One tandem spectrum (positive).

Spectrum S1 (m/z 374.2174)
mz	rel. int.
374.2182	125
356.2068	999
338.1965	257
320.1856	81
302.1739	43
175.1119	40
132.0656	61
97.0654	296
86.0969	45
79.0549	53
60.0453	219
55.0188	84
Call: Likely formula C18H31NO7 ([M+H]+, ion C18H32NO7+). Estimated probability 0.96. Collision energy 27.5.
Fragment ions: 55.0188: C3H3O+ | 60.0453: C2H6NO+ | 79.0549: C6H7+ | 86.0969: C5H12N+ | 97.0654: C6H9O+ | 132.0656: C5H10NO3+ | 175.1119: C12H15O+ | 320.1856: C18H26NO4+ (loss of 3 H2O) | 338.1965: C18H28NO5+ (loss of 2 H2O) | 356.2068: C18H30NO6+ (loss of H2O) | 374.2182: C18H32NO7+ (precursor)

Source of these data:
Source given for the study: Broussonetia papyrifera
MS platform: Q Exactive
Title: Reference metabolome of Broussonetia papyrifera, several tissues, redundant spectra removed
